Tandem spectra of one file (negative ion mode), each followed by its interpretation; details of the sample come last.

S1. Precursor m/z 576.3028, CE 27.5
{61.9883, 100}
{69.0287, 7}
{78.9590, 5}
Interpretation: Not annotated.

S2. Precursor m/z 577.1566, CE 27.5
{269.0455, 100} C15H9O5-
{577.1562, 45} C27H29O14- precursor
{268.0378, 24} C15H8O5-•
{270.0483, 5}
Interpretation: Level 2: Rhoifolin | C27H30O14 | [M-H]- | CC1OC(OC2C(Oc3cc(O)c4c(=O)cc(-c5ccc(O)cc5)oc4c3)OC(CO)C(O)C2O)C(O)C(O)C1O The isomer CC1OC(Oc2ccc(-c3cc(=O)c4c(O)cc(OC5OC(CO)C(O)C(O)C5O)cc4o3)cc2)C(O)C(O)C1O fits about as well.

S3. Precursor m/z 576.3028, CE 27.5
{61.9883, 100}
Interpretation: No confident match or formula.

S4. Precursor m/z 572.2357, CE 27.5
{59.0139, 100} C2H3O2-
{99.0453, 96} C5H7O2-
{57.0345, 75} C3H5O-
{101.0246, 73} C4H5O3-
{545.2245, 73} C25H37O13- (loss of HCN)
{125.0247, 68} C6H5O3-
{401.1817, 62} C19H29O9- (loss of C7H9NO4)
{71.0139, 54} C3H3O2-
{128.0356, 33} C5H6NO3-
{89.0247, 32} C3H5O3-
{73.0296, 26} C3H5O2-
{179.1081, 26} C11H15O2-
{113.0247, 25} C5H5O3-
{443.1942, 22} C21H31O10- (loss of C5H7NO3)
{61.9884, 21}
{383.1711, 19} C19H27O8- (loss of C7H11NO5)
{221.1182, 18} C13H17O3-
{179.0564, 17} C6H11O6-
{203.1076, 15} C13H15O2-
{161.0464, 15} C6H9O5-
{85.0296, 13} C4H5O2-
{119.0353, 13} C4H7O4-
{127.0516, 13}
{83.0140, 13} C4H3O2-
{123.0455, 12} C7H7O2-
{179.0352, 11} C9H7O4-
{130.0874, 9} C6H12NO2-
{143.0353, 9} C6H7O4-
{177.1284, 9} C12H17O-
{135.0454, 8} C8H7O2-
{87.0089, 8} C3H3O3-
{554.2837, 8}
{96.0094, 8} C4H2NO2-
{528.2987, 6}
{81.0347, 6} C5H5O-
{149.0969, 6} C10H13O-
Interpretation: Tentative composition C26H38NO13-.

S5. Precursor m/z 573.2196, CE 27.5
{59.0138, 100} C2H3O2-
{57.0345, 96} C3H5O-
{99.0453, 94} C5H7O2-
{161.0456, 76} C6H9O5-
{101.0245, 70} C4H5O3-
{71.0138, 57} C3H3O2-
{125.0246, 48} C6H5O3-
{73.0296, 42} C3H5O2-
{89.0245, 39} C3H5O3-
{323.0996, 31} C12H19O10-
{123.0454, 28} C7H7O2-
{113.0248, 27} C5H5O3-
{263.0766, 27}
{179.0566, 27} C6H11O6-
{119.0351, 21} C4H7O4-
{83.0138, 15} C4H3O2-
{143.0349, 11} C6H7O4-
{85.0295, 11} C4H5O2-
{127.0514, 9}
{161.0241, 7} C9H5O3-
{149.0456, 7} C5H9O5-
{74.0245, 7}
{130.0869, 7}
{135.0453, 7} C8H7O2-
{143.1192, 7}
{193.0511, 7} C10H9O4-
{81.0346, 6} C5H5O-
{131.0354, 6} C5H7O4-
{128.0352, 6}
{61.9884, 6}
{179.0350, 6} C9H7O4-
{203.0561, 6} C8H11O6-
{233.0671, 5} C9H13O7-
{141.0563, 5} C7H9O3-
{205.0869, 5} C12H13O3-
{113.0359, 5}
Interpretation: Ion formula C26H37O14-; adduct and structure open.

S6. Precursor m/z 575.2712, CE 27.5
{59.0138, 100} C2H3O2-
{57.0345, 96} C3H5O-
{99.0452, 84} C5H7O2-
{101.0245, 52} C4H5O3-
{71.0139, 50} C3H3O2-
{125.0245, 39} C6H5O3-
{116.9286, 38}
{89.0245, 32} C3H5O3-
{161.0458, 24} C6H9O5-
{113.0247, 24} C5H5O3-
{431.2285, 22} C21H35O9- (loss of C6H8O4)
{73.0294, 18} C3H5O2-
{179.0565, 18} C6H11O6-
{353.0664, 16}
{473.1089, 16}
{119.0350, 13} C4H7O4-
{413.2152, 12}
{85.0295, 11} C4H5O2-
{575.2649, 11}
{161.0253, 10} C9H5O3-
{383.0770, 10}
{61.9882, 9}
{83.0140, 9} C4H3O2-
{123.0454, 8} C7H7O2-
{297.0767, 8} C17H13O5-
{115.9208, 7}
{143.0350, 7} C6H7O4-
{295.0612, 7} C17H11O5-
{135.0454, 7} C8H7O2-
{99.9260, 6}
{96.9605, 6}
{369.0615, 5}
{323.0559, 5}
{489.1060, 5}
{351.0503, 5}
{99.0089, 5} C4H3O3-
Interpretation: Ion formula C27H43O13-; adduct and structure open.

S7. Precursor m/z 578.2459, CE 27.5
{61.9883, 100}
{99.0453, 33} C5H7O2-
{59.0138, 32} C2H3O2-
{57.0345, 28} C3H5O-
{125.0247, 14} C6H5O3-
{101.0244, 12} C4H5O3-
{515.2490, 11}
{71.0139, 7} C3H3O2-
{69.0636, 6}
{69.0679, 5}
{161.0457, 4} C6H9O5-
Interpretation: Tentative composition C25H40NO14-.

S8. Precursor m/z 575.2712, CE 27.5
{59.0138, 100} C2H3O2-
{57.0345, 96} C3H5O-
{99.0452, 84} C5H7O2-
{101.0245, 52} C4H5O3-
{71.0139, 50} C3H3O2-
{125.0245, 39} C6H5O3-
{116.9286, 38}
{89.0245, 32} C3H5O3-
{161.0458, 24} C6H9O5-
{113.0247, 24} C5H5O3-
{431.2285, 22} C21H35O9- (loss of C6H8O4)
{73.0294, 18} C3H5O2-
{179.0565, 18} C6H11O6-
{353.0664, 16}
{473.1089, 16}
{119.0350, 13} C4H7O4-
{413.2152, 12}
{85.0295, 11} C4H5O2-
{575.2649, 11}
{161.0253, 10} C9H5O3-
{383.0770, 10}
{61.9882, 9}
{83.0140, 9} C4H3O2-
{123.0454, 8} C7H7O2-
{297.0767, 8} C17H13O5-
{115.9208, 7}
{143.0350, 7} C6H7O4-
{295.0612, 7} C17H11O5-
{135.0454, 7} C8H7O2-
{99.9260, 6}
{96.9605, 6}
{369.0615, 5}
{323.0559, 5}
{489.1060, 5}
{351.0503, 5}
{99.0089, 5} C4H3O3-
Interpretation: Ion formula C27H43O13-; adduct and structure open.

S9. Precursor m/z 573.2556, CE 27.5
{57.0345, 100} C3H5O-
{99.0452, 93} C5H7O2-
{59.0138, 71} C2H3O2-
{191.1079, 67} C12H15O2-
{101.0245, 53} C4H5O3-
{125.0245, 44} C6H5O3-
{71.0138, 40} C3H3O2-
{73.0295, 25} C3H5O2-
{89.0244, 16} C3H5O3-
{113.0246, 15} C5H5O3-
{231.1395, 11} C15H19O2-
{83.0138, 10} C4H3O2-
{123.0454, 10} C7H7O2-
{161.0455, 10} C6H9O5-
{85.0296, 9} C4H5O2-
{119.0349, 9} C4H7O4-
{121.1026, 7} C9H13-
{96.9601, 6}
{573.2607, 6} C27H41O13- precursor
{143.0349, 5} C6H7O4-
{546.1332, 5}
{429.2106, 5}
{61.9882, 5}
{81.0346, 5} C5H5O-
Interpretation: Ion formula C27H41O13-; adduct and structure open.

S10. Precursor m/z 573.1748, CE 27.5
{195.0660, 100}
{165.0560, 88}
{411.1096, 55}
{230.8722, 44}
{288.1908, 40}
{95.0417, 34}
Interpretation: Unknown.

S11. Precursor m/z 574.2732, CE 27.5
{323.1615, 100} C16H23N2O5-
{130.0875, 85} C6H12NO2-
{556.2627, 65} C24H38N5O10- (loss of H2O)
{574.2704, 47} C24H40N5O11- precursor
{153.0307, 46} C6H5N2O3-
{170.0573, 45} C6H8N3O3-
{110.0249, 34} C5H4NO2-
{539.2379, 34} C24H35N4O10- (loss of H2O + NH3)
{166.0873, 32} C9H12NO2-
{98.0248, 31} C4H4NO2-
{138.0925, 26} C8H12NO-
{57.0345, 26} C3H5O-
{59.0139, 26} C2H3O2-
{521.2273, 26} C24H33N4O9- (loss of 2 H2O + NH3)
{109.0408, 23} C5H5N2O-
{512.2347, 22}
{477.2017, 22} C22H29N4O8- (loss of C2H11NO3)
{99.0453, 21} C5H7O2-
{96.0090, 20} C4H2NO2-
{127.0515, 20} C5H7N2O2-
{538.2525, 19} C24H36N5O9- (loss of 2 H2O)
{171.0415, 19} C6H7N2O4-
{71.0138, 19} C3H3O2-
{125.0246, 17} C6H5O3-
{495.2083, 16}
{279.1709, 16} C13H21N5O2-•
{494.2218, 14}
{101.0244, 14} C4H5O3-
{225.1610, 14} C12H21N2O2-
{261.1612, 14} C15H21N2O2-
{61.9882, 14}
{351.0518, 13}
{235.1818, 13} C14H23N2O-
{341.1715, 13}
{109.0170, 12} C5H3NO2-•
{96.9601, 11}
Interpretation: Precursor ion composition C24H40N5O11-; no structure assigned.

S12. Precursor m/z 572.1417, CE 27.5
{545.1306, 100} C26H25O13- (loss of HCN)
{443.0983, 49} C22H19O10- (loss of C5H7NO3)
{383.0770, 40} C20H15O8- (loss of C7H11NO5)
{353.0668, 40} C19H13O7-
{297.0765, 18} C17H13O5-
{61.9883, 16}
{296.0685, 13}
{161.0245, 11} C9H5O3-
{546.1320, 11}
{59.0139, 11} C2H3O2-
{71.0139, 10} C3H3O2-
{311.0565, 9} C17H11O6-
{283.0605, 9}
{295.0616, 9} C17H11O5-
{365.0674, 9} C20H13O7-
{101.0243, 9} C4H5O3-
{135.0447, 9} C8H7O2-
{323.0565, 8} C18H11O6-
{369.0617, 8} C19H13O8-
{99.0454, 8} C5H7O2-
{459.0927, 7}
{57.0345, 7} C3H5O-
{325.0728, 7} C18H13O6-
{117.0348, 6} C8H5O-
{527.1195, 6} C26H23O12- (loss of CH3NO)
{179.0351, 5} C9H7O4-
{351.0502, 5}
{89.0245, 4} C3H5O3-
{133.0293, 4} C8H5O2-
{328.0591, 4}
{309.0771, 4} C18H13O5-
{175.0399, 4} C10H7O3-
{125.0246, 4} C6H5O3-
Interpretation: Ion formula C27H26NO13-; adduct and structure open.

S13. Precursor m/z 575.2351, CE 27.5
{99.0453, 100} C5H7O2-
{57.0345, 100} C3H5O-
{71.0138, 87} C3H3O2-
{59.0138, 78} C2H3O2-
{125.0246, 49} C6H5O3-
{101.0245, 31} C4H5O3-
{369.1555, 31} C18H25O8-
{411.1662, 19} C20H27O9- (loss of C6H12O5)
{279.1239, 14} C15H19O5-
{89.0245, 13} C3H5O3-
{113.0244, 13} C5H5O3-
{225.1128, 10} C12H17O4-
{181.1233, 10} C11H17O2-
{207.1027, 10} C12H15O3-
{431.2298, 8} C21H35O9- (loss of C5H4O5)
{73.0295, 8} C3H5O2-
{399.1661, 7} C19H27O9- (loss of C7H12O5)
{85.0295, 7} C4H5O2-
{163.1129, 7} C11H15O-
{351.1440, 6}
{575.2401, 5} C26H39O14- precursor
{161.0454, 5} C6H9O5-
{119.0349, 5} C4H7O4-
{81.0344, 5} C5H5O-
{309.1348, 5} C16H21O6-
{143.0350, 5} C6H7O4-
{83.0136, 4} C4H3O2-
Interpretation: Ion formula C26H39O14-; adduct and structure open.

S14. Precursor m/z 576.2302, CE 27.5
{61.9883, 100}
{271.0612, 46} C15H11O5-
{57.0345, 42} C3H5O-
{99.0453, 42} C5H7O2-
{59.0138, 32} C2H3O2-
{101.0245, 28} C4H5O3-
{125.0245, 26} C6H5O3-
{71.0138, 16} C3H3O2-
{151.0039, 14}
{513.2333, 13}
{73.0295, 12} C3H5O2-
{119.0504, 12} C8H7O-
{161.0455, 12} C6H9O5-
{113.0247, 11} C5H5O3-
{123.0450, 9} C7H7O2-
{89.0245, 8} C3H5O3-
{179.0554, 7}
{107.0139, 5}
{119.0349, 5} C4H7O4-
{323.0988, 5} C12H19O10-
{149.0454, 5} C5H9O5-
{83.0139, 5} C4H3O2-
{143.0351, 4} C6H7O4-
Interpretation: Tentative composition C25H38NO14-.

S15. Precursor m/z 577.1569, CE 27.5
{293.0459, 100} C17H9O5-
{413.0882, 55} C21H17O9- (loss of C6H12O5)
{577.1567, 23} C27H29O14- precursor
{117.0348, 12} C8H5O-
{311.0565, 11} C17H11O6-
{175.0038, 9}
{173.0246, 7}
{294.0494, 6}
{283.0617, 6} C16H11O5-
{59.0139, 5} C2H3O2-
Interpretation: [M-H]- of C27H30O14: Vitexin-2''-O-rhamnoside, CC1OC(OC2C(c3c(O)cc(O)c4c(=O)cc(-c5ccc(O)cc5)oc34)OC(CO)C(O)C2O)C(O)C(O)C1O, or an isomer much like it.
Possible structures for C27H30O14 [M-H]- (probability): 0.49 Vitexin-2''-O-rhamnoside, CC1OC(OC2C(c3c(O)cc(O)c4c(=O)cc(-c5ccc(O)cc5)oc34)OC(CO)C(O)C2O)C(O)C(O)C1O; 0.03 CC1OC(Oc2ccccc2-c2cc(=O)c3c(O)cc(O)c(C4OC(CO)C(O)C(O)C4O)c3o2)C(O)C(O)C1O; 0.48 something else

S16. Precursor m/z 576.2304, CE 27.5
{61.9884, 100}
{99.0453, 20} C5H7O2-
{57.0346, 16} C3H5O-
{59.0140, 14} C2H3O2-
{101.0244, 12} C4H5O3-
{69.0790, 12}
{513.2375, 11}
{71.0139, 8} C3H3O2-
{125.0246, 7} C6H5O3-
{69.0833, 6}
{123.0454, 5} C7H7O2-
{161.0458, 5} C6H9O5-
{73.0294, 5} C3H5O2-
Interpretation: Tentative composition C25H38NO14-.

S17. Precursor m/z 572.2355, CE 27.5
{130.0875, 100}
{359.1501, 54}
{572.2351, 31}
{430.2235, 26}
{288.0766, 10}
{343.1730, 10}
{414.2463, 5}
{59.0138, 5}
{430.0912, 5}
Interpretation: No confident match or formula.

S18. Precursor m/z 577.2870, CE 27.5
{57.0345, 100} C3H5O-
{59.0139, 82} C2H3O2-
{99.0452, 82} C5H7O2-
{433.2444, 62} C21H37O9- (loss of C6H8O4)
{415.2339, 47} C21H35O8- (loss of C6H10O5)
{101.0245, 42} C4H5O3-
{71.0139, 41} C3H3O2-
{125.0246, 36} C6H5O3-
{113.0246, 33} C5H5O3-
{89.0245, 31} C3H5O3-
{577.2888, 17} C27H45O13- precursor
{85.0296, 17} C4H5O2-
{161.0456, 15} C6H9O5-
{119.0351, 12} C4H7O4-
{73.0296, 8} C3H5O2-
{179.0562, 8} C6H11O6-
{475.2555, 7} C23H39O10- (loss of C4H6O3)
{143.0349, 5} C6H7O4-
{83.0140, 5} C4H3O2-
{87.0452, 5} C4H7O2-
{82.9541, 5}
{95.0141, 4} C5H3O2-
{434.2473, 4}
Interpretation: Likely formula C27H46O13 ([M-H]-, ion C27H45O13-).
